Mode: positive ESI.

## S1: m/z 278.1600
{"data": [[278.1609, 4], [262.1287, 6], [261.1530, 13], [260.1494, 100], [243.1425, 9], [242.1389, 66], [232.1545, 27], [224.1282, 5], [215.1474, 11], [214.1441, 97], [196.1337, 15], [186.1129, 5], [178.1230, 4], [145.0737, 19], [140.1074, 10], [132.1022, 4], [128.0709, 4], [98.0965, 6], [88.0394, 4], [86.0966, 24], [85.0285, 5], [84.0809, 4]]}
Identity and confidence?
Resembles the [M+H]+ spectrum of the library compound (CC(C)CC(NC(C=O)C(O)C(O)C(O)CO)C(=O)O, m/z 294.1547); the precursor differs by -O. So [M+H]+ of C12H23NO6. The link is tentative. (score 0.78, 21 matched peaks). Elutes at 28 s.
Assigned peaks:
85.0285 C4H5O2+
86.0966 C5H12N+
128.0709 C6H10NO2+
132.1022 C6H14NO2+
140.1074 C8H14NO+
178.1230 C11H16NO+
186.1129 C9H16NO3+
196.1337 C11H18NO2+
214.1441 C11H20NO3+
224.1282 C12H18NO3+
232.1545 C11H22NO4+
242.1389 C12H20NO4+
260.1494 C12H22NO5+
278.1609 C12H24NO6+ precursor

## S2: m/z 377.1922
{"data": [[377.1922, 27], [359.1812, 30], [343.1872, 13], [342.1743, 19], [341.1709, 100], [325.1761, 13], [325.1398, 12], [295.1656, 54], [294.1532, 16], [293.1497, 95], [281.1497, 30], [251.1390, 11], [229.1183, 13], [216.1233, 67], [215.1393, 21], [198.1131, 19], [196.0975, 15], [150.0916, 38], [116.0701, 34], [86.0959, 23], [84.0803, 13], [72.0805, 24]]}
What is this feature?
Likely formula C16H28N2O8 ([M+H]+, ion C16H29N2O8+). Class: Carboxylic acids and derivatives. Elutes at 30 s.
Assigned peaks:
72.0805 C4H10N+
84.0803 C5H10N+
86.0959 C5H12N+
116.0701 C5H10NO2+
150.0916 C9H12NO+
196.0975 C10H14NO3+
198.1131 C10H16NO3+
215.1393 C10H19N2O3+
216.1233 C10H18NO4+
229.1183 C10H17N2O4+
251.1390 C13H19N2O3+
281.1497 C14H21N2O4+
293.1497 C15H21N2O4+
295.1656 C15H23N2O4+
325.1398 C15H21N2O6+
341.1709 C16H25N2O6+
359.1812 C16H27N2O7+
377.1922 C16H29N2O8+ precursor

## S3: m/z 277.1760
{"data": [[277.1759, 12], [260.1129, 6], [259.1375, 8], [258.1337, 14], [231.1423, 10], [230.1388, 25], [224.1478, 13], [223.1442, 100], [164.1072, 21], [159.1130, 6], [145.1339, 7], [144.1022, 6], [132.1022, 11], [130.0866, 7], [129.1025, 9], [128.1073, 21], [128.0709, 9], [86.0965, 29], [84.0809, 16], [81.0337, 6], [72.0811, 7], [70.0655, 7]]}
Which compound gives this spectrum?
Likely formula C12H24N2O5 ([M+H]+, ion C12H25N2O5+). Elutes at 20 s.
Candidates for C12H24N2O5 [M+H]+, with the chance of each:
CC(=O)NCCCCCNCC(=O)C(O)C(O)CO (in silico) 0.12
none of these 0.88
Assigned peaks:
70.0655 C4H8N+
72.0811 C4H10N+
81.0337 C5H5O+
84.0809 C5H10N+
86.0965 C5H12N+
128.0709 C6H10NO2+
128.1073 C7H14NO+
129.1025 C6H13N2O+
130.0866 C6H12NO2+
132.1022 C6H14NO2+
144.1022 C7H14NO2+
145.1339 C7H17N2O+
159.1130 C7H15N2O2+
164.1072 C10H14NO+
223.1442 C12H19N2O2+
230.1388 C11H20NO4+
277.1759 C12H25N2O5+ precursor

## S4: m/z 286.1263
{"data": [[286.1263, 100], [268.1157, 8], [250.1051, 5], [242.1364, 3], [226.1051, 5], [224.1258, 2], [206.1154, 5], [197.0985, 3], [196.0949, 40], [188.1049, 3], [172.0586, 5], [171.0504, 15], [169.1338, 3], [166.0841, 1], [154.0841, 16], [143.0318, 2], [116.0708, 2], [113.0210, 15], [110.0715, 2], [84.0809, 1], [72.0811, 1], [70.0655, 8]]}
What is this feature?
Ion formula C11H21NNaO6+; adduct and structure open. Class: Carboxylic acids and derivatives. Elutes at 24 s.
Assigned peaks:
70.0655 C4H8N+
113.0210 C3H6NaO3+
154.0841 C6H13NNaO2+
172.0586 C5H11NNaO4+
196.0949 C8H15NNaO3+
206.1154 C10H17NNaO2+
224.1258 C10H19NNaO3+
226.1051 C9H17NNaO4+
242.1364 C10H21NNaO4+
268.1157 C11H19NNaO5+
286.1263 C11H21NNaO6+ precursor

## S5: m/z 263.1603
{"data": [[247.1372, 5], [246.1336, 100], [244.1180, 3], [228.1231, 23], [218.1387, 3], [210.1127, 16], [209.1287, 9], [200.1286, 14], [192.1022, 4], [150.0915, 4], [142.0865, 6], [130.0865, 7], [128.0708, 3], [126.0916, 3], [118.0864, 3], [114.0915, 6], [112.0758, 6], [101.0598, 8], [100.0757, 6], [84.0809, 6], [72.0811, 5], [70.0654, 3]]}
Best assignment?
Ion formula C11H23N2O5+; adduct and structure open. Elutes at 19 s.
Assigned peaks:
72.0811 C4H10N+
84.0809 C5H10N+
100.0757 C5H10NO+
101.0598 C5H9O2+
112.0758 C6H10NO+
114.0915 C6H12NO+
130.0865 C6H12NO2+
142.0865 C7H12NO2+
150.0915 C9H12NO+
192.1022 C11H14NO2+
200.1286 C10H18NO3+
209.1287 C11H17N2O2+
210.1127 C11H16NO3+
228.1231 C11H18NO4+
246.1336 C11H20NO5+

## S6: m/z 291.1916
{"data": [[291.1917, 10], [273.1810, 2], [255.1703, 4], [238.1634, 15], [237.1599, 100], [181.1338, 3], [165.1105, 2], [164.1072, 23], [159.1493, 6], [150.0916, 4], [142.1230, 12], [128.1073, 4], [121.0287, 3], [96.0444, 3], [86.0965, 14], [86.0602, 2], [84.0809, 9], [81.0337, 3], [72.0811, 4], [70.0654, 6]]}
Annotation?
Best ion formula, uncertain: C13H27N2O5+. Elutes at 22 s.
Candidates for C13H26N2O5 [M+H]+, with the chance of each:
CCC(=O)NCCCCCNCC(=O)C(O)C(O)CO (in silico) 0.13
none of these 0.87
Assigned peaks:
70.0654 C4H8N+
72.0811 C4H10N+
84.0809 C5H10N+
86.0965 C5H12N+
142.1230 C8H16NO+
159.1493 C8H19N2O+
164.1072 C10H14NO+
237.1599 C13H21N2O2+
291.1917 C13H27N2O5+ precursor

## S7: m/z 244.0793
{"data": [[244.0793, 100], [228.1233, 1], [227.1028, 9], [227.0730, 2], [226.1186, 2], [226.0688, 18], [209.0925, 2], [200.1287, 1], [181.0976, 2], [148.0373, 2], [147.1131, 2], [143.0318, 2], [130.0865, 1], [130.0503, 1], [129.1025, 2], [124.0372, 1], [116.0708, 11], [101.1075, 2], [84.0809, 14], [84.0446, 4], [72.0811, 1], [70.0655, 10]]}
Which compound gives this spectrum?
Likely formula C8H15NO6 ([M+Na]+, ion C8H15NNaO6+). Class: Organooxygen compounds. Elutes at 16 s.
Candidates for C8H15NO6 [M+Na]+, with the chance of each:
C=C(O)NC1C(O)OC(CO)C(O)C1O 0.09
N-Acetyl-D-Mannosamine, CC(=O)NC(C=O)C(O)C(O)C(O)CO 0.04
none of these 0.87
Assigned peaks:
70.0655 C4H8N+
72.0811 C4H10N+
84.0446 C4H6NO+
84.0809 C5H10N+
116.0708 C5H10NO2+
124.0372 C4H7NNaO2+
130.0503 C5H8NO3+
130.0865 C6H12NO2+
143.0318 C4H8NaO4+
226.0688 C8H13NNaO5+
244.0793 C8H15NNaO6+ precursor

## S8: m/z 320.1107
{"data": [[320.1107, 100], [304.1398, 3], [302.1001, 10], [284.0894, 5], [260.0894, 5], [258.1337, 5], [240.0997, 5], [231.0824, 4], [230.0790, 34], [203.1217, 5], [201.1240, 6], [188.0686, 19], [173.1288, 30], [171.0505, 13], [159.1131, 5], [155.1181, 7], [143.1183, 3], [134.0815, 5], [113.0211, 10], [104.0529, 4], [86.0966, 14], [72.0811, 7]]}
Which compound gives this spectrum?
Likely formula C14H19NO6 ([M+Na]+, ion C14H19NNaO6+). Class: Carboxylic acids and derivatives. Elutes at 35 s.
Candidates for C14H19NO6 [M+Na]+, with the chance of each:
O=C(O)C(Cc1ccccc1)NCC(=O)C(O)C(O)CO 0.15
O=CC(NC(Cc1ccccc1)C(=O)O)C(O)C(O)CO (in silico) 0.05
none of these 0.80
Assigned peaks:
72.0811 C4H10N+
86.0966 C5H12N+
113.0211 C3H6NaO3+
134.0815 C5H12NO3+
188.0686 C9H11NNaO2+
230.0790 C11H13NNaO3+
240.0997 C13H15NNaO2+
260.0894 C12H15NNaO4+
302.1001 C14H17NNaO5+
320.1107 C14H19NNaO6+ precursor

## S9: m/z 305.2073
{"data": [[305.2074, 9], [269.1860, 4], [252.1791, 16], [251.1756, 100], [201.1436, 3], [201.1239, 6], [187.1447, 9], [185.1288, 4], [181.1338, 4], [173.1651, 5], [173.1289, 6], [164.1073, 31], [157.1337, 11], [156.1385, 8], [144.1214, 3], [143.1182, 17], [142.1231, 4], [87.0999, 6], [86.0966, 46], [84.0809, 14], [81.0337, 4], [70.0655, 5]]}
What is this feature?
C14H29N2O5+ fits the precursor and fragments; [M+H]+ of C14H28N2O5. Structure not assigned. Elutes at 30 s.
Assigned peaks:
70.0655 C4H8N+
84.0809 C5H10N+
86.0966 C5H12N+
142.1231 C8H16NO+
143.1182 C7H15N2O+
156.1385 C9H18NO+
157.1337 C8H17N2O+
164.1073 C10H14NO+
173.1289 C8H17N2O2+
173.1651 C9H21N2O+
185.1288 C9H17N2O2+
187.1447 C9H19N2O2+
201.1239 C9H17N2O3+
251.1756 C14H23N2O2+
269.1860 C14H25N2O3+
305.2074 C14H29N2O5+ precursor

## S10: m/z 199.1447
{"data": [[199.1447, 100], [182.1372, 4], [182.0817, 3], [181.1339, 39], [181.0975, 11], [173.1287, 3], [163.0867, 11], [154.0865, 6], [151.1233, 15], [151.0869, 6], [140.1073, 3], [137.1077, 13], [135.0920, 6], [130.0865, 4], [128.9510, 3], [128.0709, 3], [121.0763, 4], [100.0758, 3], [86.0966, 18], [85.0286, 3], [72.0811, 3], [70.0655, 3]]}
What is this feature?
Best ion formula, uncertain: C10H19N2O2+. Elutes at 30 s.
Assigned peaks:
70.0655 C4H8N+
72.0811 C4H10N+
85.0286 C4H5O2+
86.0966 C5H12N+
100.0758 C5H10NO+
121.0763 C7H9N2+
128.0709 C6H10NO2+
130.0865 C6H12NO2+
135.0920 C8H11N2+
137.1077 C8H13N2+
140.1073 C8H14NO+
151.0869 C8H11N2O+
151.1233 C9H15N2+
154.0865 C8H12NO2+
173.1287 C8H17N2O2+
181.1339 C10H17N2O+
199.1447 C10H19N2O2+ precursor

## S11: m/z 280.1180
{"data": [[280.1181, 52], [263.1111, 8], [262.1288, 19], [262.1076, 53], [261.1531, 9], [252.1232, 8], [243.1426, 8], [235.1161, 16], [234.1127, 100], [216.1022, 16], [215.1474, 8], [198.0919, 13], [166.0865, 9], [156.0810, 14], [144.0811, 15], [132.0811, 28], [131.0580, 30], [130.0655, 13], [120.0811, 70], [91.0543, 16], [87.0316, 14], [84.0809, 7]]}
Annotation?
Ion formula C14H18NO5+; adduct and structure open. Class: Carboxylic acids and derivatives. Elutes at 33 s.
Assigned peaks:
84.0809 C5H10N+
91.0543 C7H7+
120.0811 C8H10N+
130.0655 C9H8N+
132.0811 C9H10N+
144.0811 C10H10N+
156.0810 C11H10N+
166.0865 C9H12NO2+
198.0919 C13H12NO+
216.1022 C13H14NO2+
234.1127 C13H16NO3+
252.1232 C13H18NO4+
262.1076 C14H16NO4+
280.1181 C14H18NO5+ precursor

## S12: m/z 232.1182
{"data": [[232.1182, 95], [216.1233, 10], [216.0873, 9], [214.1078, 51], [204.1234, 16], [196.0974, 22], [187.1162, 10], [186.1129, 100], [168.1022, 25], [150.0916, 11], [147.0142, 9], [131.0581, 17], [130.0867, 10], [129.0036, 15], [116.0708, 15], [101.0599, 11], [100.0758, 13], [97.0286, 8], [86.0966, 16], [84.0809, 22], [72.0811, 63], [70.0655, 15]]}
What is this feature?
Ion formula C10H18NO5+; adduct and structure open. Class: Carboxylic acids and derivatives. Elutes at 18 s.
Assigned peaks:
70.0655 C4H8N+
72.0811 C4H10N+
84.0809 C5H10N+
86.0966 C5H12N+
97.0286 C5H5O2+
100.0758 C5H10NO+
101.0599 C5H9O2+
116.0708 C5H10NO2+
130.0867 C6H12NO2+
150.0916 C9H12NO+
168.1022 C9H14NO2+
186.1129 C9H16NO3+
196.0974 C10H14NO3+
204.1234 C9H18NO4+
214.1078 C10H16NO4+
216.0873 C9H14NO5+
232.1182 C10H18NO5+ precursor

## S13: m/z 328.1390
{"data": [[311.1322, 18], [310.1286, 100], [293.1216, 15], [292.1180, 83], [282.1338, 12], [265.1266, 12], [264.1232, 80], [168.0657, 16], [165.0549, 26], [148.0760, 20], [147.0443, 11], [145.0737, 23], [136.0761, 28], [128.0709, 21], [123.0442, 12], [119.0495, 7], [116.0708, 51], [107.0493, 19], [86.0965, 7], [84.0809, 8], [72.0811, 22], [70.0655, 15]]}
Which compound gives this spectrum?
Likely formula C15H21NO7 ([M+H]+, ion C15H22NO7+). Elutes at 27 s.
Candidates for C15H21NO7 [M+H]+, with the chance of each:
CC1OC(O)(CNC(Cc2ccc(O)cc2)C(=O)O)C(O)C1O (in silico) 0.14
CC1OC(NC(Cc2ccc(O)cc2)C(=O)O)C(O)C(O)C1O 0.06
none of these 0.80
Assigned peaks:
70.0655 C4H8N+
72.0811 C4H10N+
84.0809 C5H10N+
86.0965 C5H12N+
107.0493 C7H7O+
116.0708 C5H10NO2+
119.0495 C8H7O+
123.0442 C7H7O2+
128.0709 C6H10NO2+
136.0761 C8H10NO+
147.0443 C9H7O2+
148.0760 C9H10NO+
165.0549 C9H9O3+
168.0657 C8H10NO3+
264.1232 C14H18NO4+
282.1338 C14H20NO5+
292.1180 C15H18NO5+
310.1286 C15H20NO6+

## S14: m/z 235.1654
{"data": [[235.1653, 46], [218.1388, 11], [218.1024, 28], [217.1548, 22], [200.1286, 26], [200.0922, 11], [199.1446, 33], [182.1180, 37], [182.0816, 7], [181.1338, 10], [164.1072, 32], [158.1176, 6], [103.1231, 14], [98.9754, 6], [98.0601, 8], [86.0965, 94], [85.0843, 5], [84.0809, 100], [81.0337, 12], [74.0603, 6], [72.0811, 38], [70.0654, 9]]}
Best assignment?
Likely formula C10H22N2O4 ([M+H]+, ion C10H23N2O4+). Class: Organooxygen compounds. Elutes at 14 s.
Candidates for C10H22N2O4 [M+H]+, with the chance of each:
1-(5-aminopentylamino)-3,4,5-trihydroxypentan-2-one, NCCCCCNCC(=O)C(O)C(O)CO 0.39
NCCCCCNCC1OC(O)C(O)C1O (in silico) 0.03
none of these 0.58
Assigned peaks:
70.0654 C4H8N+
72.0811 C4H10N+
74.0603 C3H8NO+
81.0337 C5H5O+
84.0809 C5H10N+
86.0965 C5H12N+
98.0601 C5H8NO+
103.1231 C5H15N2+
158.1176 C8H16NO2+
164.1072 C10H14NO+
181.1338 C10H17N2O+
182.1180 C10H16NO2+
199.1446 C10H19N2O2+
200.1286 C10H18NO3+
217.1548 C10H21N2O3+
218.1388 C10H20NO4+
235.1653 C10H23N2O4+ precursor

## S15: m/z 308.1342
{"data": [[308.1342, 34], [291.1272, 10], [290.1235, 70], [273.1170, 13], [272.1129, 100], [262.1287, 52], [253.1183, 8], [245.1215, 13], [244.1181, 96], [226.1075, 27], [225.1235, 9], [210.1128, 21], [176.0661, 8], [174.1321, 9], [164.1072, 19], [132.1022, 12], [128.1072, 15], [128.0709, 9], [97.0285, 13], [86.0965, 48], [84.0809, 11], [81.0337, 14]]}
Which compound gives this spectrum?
Likely formula C12H21NO8 ([M+H]+, ion C12H22NO8+). Class: Carboxylic acids and derivatives. Elutes at 24 s.
Candidates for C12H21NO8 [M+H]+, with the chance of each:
CC(C)CC(NC(=O)C1OC(O)C(O)C(O)C1O)C(=O)O (in silico) 0.14
CCC(C)C(NC(=O)C1OC(O)C(O)C(O)C1O)C(=O)O (in silico) 0.03
none of these 0.83
Assigned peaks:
81.0337 C5H5O+
84.0809 C5H10N+
86.0965 C5H12N+
97.0285 C5H5O2+
128.0709 C6H10NO2+
128.1072 C7H14NO+
132.1022 C6H14NO2+
164.1072 C10H14NO+
210.1128 C11H16NO3+
226.1075 C11H16NO4+
244.1181 C11H18NO5+
262.1287 C11H20NO6+
272.1129 C12H18NO6+
290.1235 C12H20NO7+
308.1342 C12H22NO8+ precursor

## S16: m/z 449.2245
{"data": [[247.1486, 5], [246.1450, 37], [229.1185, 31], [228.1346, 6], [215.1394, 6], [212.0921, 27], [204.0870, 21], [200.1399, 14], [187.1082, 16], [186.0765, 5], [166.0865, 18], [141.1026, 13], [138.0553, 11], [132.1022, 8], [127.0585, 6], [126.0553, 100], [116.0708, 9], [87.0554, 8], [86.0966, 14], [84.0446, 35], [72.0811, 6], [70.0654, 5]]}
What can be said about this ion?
Likely formula C18H32N4O9 ([M+H]+, ion C18H33N4O9+). Elutes at 34 s.
Candidates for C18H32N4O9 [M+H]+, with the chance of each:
CC(=O)NC1C(NC(=O)CC(N)C(=O)NC(CC(C)C)C(=O)O)OC(CO)C(O)C1O (in silico) 0.10
CCC(C)C(NC(=O)C(N)CC(=O)NC1OC(CO)C(O)C(O)C1NC(C)=O)C(=O)O (in silico) 0.03
none of these 0.87
Assigned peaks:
70.0654 C4H8N+
72.0811 C4H10N+
84.0446 C4H6NO+
86.0966 C5H12N+
87.0554 C3H7N2O+
116.0708 C5H10NO2+
126.0553 C6H8NO2+
132.1022 C6H14NO2+
138.0553 C7H8NO2+
141.1026 C7H13N2O+
166.0865 C9H12NO2+
186.0765 C8H12NO4+
187.1082 C8H15N2O3+
200.1399 C9H18N3O2+
204.0870 C8H14NO5+
212.0921 C10H14NO4+
215.1394 C10H19N2O3+
228.1346 C10H18N3O3+
229.1185 C10H17N2O4+
246.1450 C10H20N3O4+

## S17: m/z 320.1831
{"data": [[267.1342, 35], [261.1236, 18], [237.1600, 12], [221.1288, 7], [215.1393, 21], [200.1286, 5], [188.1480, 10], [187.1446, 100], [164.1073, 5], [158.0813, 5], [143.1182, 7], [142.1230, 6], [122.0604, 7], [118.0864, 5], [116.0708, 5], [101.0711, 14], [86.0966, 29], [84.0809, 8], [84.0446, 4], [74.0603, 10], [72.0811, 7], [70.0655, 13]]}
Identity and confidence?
Likely formula C13H25N3O6 ([M+H]+, ion C13H26N3O6+). Class: Polypeptides. Elutes at 26 s.
Candidates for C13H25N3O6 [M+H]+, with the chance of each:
Thr-Leu-Ser, CC(C)CC(NC(=O)C(N)C(C)O)C(=O)NC(CO)C(=O)O 0.06
Thr-Ile-Ser, CCC(C)C(NC(=O)C(N)C(C)O)C(=O)NC(CO)C(=O)O 0.04
none of these 0.90
Assigned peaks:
70.0655 C4H8N+
72.0811 C4H10N+
74.0603 C3H8NO+
84.0446 C4H6NO+
84.0809 C5H10N+
86.0966 C5H12N+
101.0711 C4H9N2O+
116.0708 C5H10NO2+
118.0864 C5H12NO2+
122.0604 C7H8NO+
142.1230 C8H16NO+
143.1182 C7H15N2O+
158.0813 C7H12NO3+
164.1073 C10H14NO+
187.1446 C9H19N2O2+
200.1286 C10H18NO3+
215.1393 C10H19N2O3+
221.1288 C12H17N2O2+
267.1342 C13H19N2O4+

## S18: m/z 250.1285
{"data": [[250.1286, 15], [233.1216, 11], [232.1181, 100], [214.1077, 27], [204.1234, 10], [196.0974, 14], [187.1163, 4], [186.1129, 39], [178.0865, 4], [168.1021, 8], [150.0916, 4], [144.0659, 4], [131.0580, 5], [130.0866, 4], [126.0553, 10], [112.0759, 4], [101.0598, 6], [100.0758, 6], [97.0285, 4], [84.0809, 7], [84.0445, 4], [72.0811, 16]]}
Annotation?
Likely formula C10H19NO6 ([M+H]+, ion C10H20NO6+). Elutes at 27 s.
Candidates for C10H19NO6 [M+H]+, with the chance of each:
CC(C)C(NCC1(O)OCC(O)C1O)C(=O)O (in silico) 0.12
CC(C)C(NCC(=O)C(O)C(O)CO)C(=O)O 0.08
none of these 0.80
Assigned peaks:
72.0811 C4H10N+
84.0809 C5H10N+
100.0758 C5H10NO+
101.0598 C5H9O2+
126.0553 C6H8NO2+
130.0866 C6H12NO2+
150.0916 C9H12NO+
168.1021 C9H14NO2+
186.1129 C9H16NO3+
196.0974 C10H14NO3+
204.1234 C9H18NO4+
214.1077 C10H16NO4+
232.1181 C10H18NO5+
250.1286 C10H20NO6+ precursor

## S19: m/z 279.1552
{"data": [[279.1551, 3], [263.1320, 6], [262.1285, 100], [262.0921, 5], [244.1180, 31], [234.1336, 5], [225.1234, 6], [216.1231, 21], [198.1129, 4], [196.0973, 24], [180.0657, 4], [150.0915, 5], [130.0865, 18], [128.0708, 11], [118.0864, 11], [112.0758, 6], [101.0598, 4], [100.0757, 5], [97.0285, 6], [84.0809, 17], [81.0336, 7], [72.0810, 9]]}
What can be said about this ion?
Likely formula C11H22N2O6 ([M+H]+, ion C11H23N2O6+). Elutes at 15 s.
Assigned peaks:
72.0810 C4H10N+
81.0336 C5H5O+
84.0809 C5H10N+
97.0285 C5H5O2+
100.0757 C5H10NO+
101.0598 C5H9O2+
112.0758 C6H10NO+
118.0864 C5H12NO2+
128.0708 C6H10NO2+
130.0865 C6H12NO2+
150.0915 C9H12NO+
180.0657 C9H10NO3+
196.0973 C10H14NO3+
198.1129 C10H16NO3+
216.1231 C10H18NO4+
225.1234 C11H17N2O3+
234.1336 C10H20NO5+
244.1180 C11H18NO5+
262.1285 C11H20NO6+
279.1551 C11H23N2O6+ precursor

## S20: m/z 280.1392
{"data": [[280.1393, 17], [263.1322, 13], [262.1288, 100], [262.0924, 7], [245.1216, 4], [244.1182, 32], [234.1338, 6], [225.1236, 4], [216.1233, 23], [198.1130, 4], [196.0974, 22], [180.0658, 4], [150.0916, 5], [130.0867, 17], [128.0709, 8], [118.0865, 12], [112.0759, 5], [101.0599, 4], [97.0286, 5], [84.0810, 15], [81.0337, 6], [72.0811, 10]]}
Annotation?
Likely formula C11H21NO7 ([M+H]+, ion C11H22NO7+). Class: Carboxylic acids and derivatives. Elutes at 17 s.
Candidates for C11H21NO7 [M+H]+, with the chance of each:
N-(1-Deoxy-1-fructosyl)valine, CC(C)C(NCC1(O)OC(CO)C(O)C1O)C(=O)O 0.15
CC(C)C(NCC(=O)C(O)C(O)C(O)CO)C(=O)O 0.08
N-(1-deoxy-fructopyranos-1-yl)-valine betaine, CC(C)C(NCC1(O)OCC(O)C(O)C1O)C(=O)O 0.07
none of these 0.70
Assigned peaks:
72.0811 C4H10N+
81.0337 C5H5O+
84.0810 C5H10N+
97.0286 C5H5O2+
112.0759 C6H10NO+
118.0865 C5H12NO2+
128.0709 C6H10NO2+
130.0867 C6H12NO2+
150.0916 C9H12NO+
196.0974 C10H14NO3+
198.1130 C10H16NO3+
216.1233 C10H18NO4+
234.1338 C10H20NO5+
244.1182 C11H18NO5+
262.1288 C11H20NO6+
280.1393 C11H22NO7+ precursor

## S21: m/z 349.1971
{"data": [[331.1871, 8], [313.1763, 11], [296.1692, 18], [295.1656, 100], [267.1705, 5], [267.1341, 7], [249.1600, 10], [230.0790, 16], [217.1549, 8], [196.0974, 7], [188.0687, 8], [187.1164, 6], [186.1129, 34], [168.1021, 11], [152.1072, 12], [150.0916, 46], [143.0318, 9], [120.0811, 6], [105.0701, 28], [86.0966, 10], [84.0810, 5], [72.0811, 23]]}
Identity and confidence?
Likely formula C15H28N2O7 ([M+H]+, ion C15H29N2O7+). Class: Carboxylic acids and derivatives. Elutes at 34 s.
Assigned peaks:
72.0811 C4H10N+
84.0810 C5H10N+
86.0966 C5H12N+
105.0701 C8H9+
120.0811 C8H10N+
150.0916 C9H12NO+
152.1072 C9H14NO+
168.1021 C9H14NO2+
186.1129 C9H16NO3+
217.1549 C10H21N2O3+
230.0790 C10H14O6+•
249.1600 C14H21N2O2+
267.1341 C13H19N2O4+
267.1705 C14H23N2O3+
295.1656 C15H23N2O4+
313.1763 C15H25N2O5+
331.1871 C15H27N2O6+

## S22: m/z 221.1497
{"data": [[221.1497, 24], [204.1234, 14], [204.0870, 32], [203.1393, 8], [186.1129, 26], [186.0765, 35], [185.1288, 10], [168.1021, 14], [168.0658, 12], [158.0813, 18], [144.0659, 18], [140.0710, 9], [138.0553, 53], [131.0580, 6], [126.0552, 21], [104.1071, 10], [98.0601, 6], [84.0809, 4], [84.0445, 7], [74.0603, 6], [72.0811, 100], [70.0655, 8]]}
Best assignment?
Likely formula C9H20N2O4 ([M+H]+, ion C9H21N2O4+). Elutes at 14 s.
Candidates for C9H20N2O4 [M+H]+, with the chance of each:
NCCCCNCC(=O)C(O)C(O)CO (in silico) 0.13
NCCCCNCC1(O)OCC(O)C1O (in silico) 0.03
none of these 0.84
Assigned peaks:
70.0655 C4H8N+
72.0811 C4H10N+
74.0603 C3H8NO+
84.0445 C4H6NO+
84.0809 C5H10N+
98.0601 C5H8NO+
104.1071 C5H14NO+
126.0552 C6H8NO2+
140.0710 C7H10NO2+
144.0659 C6H10NO3+
158.0813 C7H12NO3+
168.1021 C9H14NO2+
185.1288 C9H17N2O2+
186.1129 C9H16NO3+
203.1393 C9H19N2O3+
204.1234 C9H18NO4+
221.1497 C9H21N2O4+ precursor

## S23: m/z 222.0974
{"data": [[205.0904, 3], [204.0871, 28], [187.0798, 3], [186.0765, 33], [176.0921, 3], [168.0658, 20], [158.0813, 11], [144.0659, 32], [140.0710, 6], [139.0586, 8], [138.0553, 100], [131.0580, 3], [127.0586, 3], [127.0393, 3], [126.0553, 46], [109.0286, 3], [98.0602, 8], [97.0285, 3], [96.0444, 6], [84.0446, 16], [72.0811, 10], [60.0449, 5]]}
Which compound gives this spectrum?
Likely formula C8H15NO6 ([M+H]+, ion C8H16NO6+). Class: Organooxygen compounds. Elutes at 16 s.
Candidates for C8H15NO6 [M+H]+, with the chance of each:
N-Acetyl-D-Mannosamine, CC(=O)NC(C=O)C(O)C(O)C(O)CO 0.11
N-acetylglucosamine, CC(=O)NC1C(O)OC(CO)C(O)C1O 0.10
CN(C=O)C1C(O)OC(CO)C(O)C1O 0.04
none of these 0.75
Assigned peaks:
60.0449 C2H6NO+
72.0811 C4H10N+
84.0446 C4H6NO+
96.0444 C5H6NO+
98.0602 C5H8NO+
126.0553 C6H8NO2+
138.0553 C7H8NO2+
140.0710 C7H10NO2+
144.0659 C6H10NO3+
158.0813 C7H12NO3+
168.0658 C8H10NO3+
186.0765 C8H12NO4+
204.0871 C8H14NO5+

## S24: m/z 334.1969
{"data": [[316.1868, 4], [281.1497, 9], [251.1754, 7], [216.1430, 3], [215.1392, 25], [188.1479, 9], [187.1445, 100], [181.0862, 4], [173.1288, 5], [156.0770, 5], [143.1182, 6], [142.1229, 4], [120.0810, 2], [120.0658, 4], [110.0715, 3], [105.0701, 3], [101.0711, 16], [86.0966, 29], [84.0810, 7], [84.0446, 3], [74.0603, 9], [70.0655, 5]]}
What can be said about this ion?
Likely formula C14H27N3O6 ([M+H]+, ion C14H28N3O6+). Class: Polypeptides. Elutes at 32 s.
Candidates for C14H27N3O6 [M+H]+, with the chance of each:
Thr-Leu-Thr, CC(C)CC(NC(=O)C(N)C(C)O)C(=O)NC(C(=O)O)C(C)O 0.19
Thr-Ile-Thr, CCC(C)C(NC(=O)C(N)C(C)O)C(=O)NC(C(=O)O)C(C)O 0.11
none of these 0.70
Assigned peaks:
70.0655 C4H8N+
74.0603 C3H8NO+
84.0810 C5H10N+
86.0966 C5H12N+
101.0711 C4H9N2O+
142.1229 C8H16NO+
143.1182 C7H15N2O+
156.0770 C6H10N3O2+
173.1288 C8H17N2O2+
187.1445 C9H19N2O2+
215.1392 C10H19N2O3+
281.1497 C14H21N2O4+
316.1868 C14H26N3O5+

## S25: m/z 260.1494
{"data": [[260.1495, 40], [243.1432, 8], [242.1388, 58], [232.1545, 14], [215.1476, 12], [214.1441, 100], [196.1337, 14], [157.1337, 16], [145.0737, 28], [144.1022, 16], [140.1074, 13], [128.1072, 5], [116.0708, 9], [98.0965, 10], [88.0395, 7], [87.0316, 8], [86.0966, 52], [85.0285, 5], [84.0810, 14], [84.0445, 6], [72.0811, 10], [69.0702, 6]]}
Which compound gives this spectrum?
Ion formula C12H22NO5+; adduct and structure open. Class: Carboxylic acids and derivatives. Elutes at 28 s.
Assigned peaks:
69.0702 C5H9+
72.0811 C4H10N+
84.0445 C4H6NO+
84.0810 C5H10N+
85.0285 C4H5O2+
86.0966 C5H12N+
88.0395 C3H6NO2+
98.0965 C6H12N+
116.0708 C5H10NO2+
128.1072 C7H14NO+
140.1074 C8H14NO+
144.1022 C7H14NO2+
196.1337 C11H18NO2+
214.1441 C11H20NO3+
232.1545 C11H22NO4+
242.1388 C12H20NO4+
260.1495 C12H22NO5+ precursor

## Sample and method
Species: Homo sapiens
Mass spectrometer: Q Exactive
Preparation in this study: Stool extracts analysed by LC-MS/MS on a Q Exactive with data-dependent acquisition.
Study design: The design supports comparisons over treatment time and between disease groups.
Clinical group: inflammatory bowel disease
Material: feces
Time: week 2
Title: Untargeted Metabolomics Samples UCSD
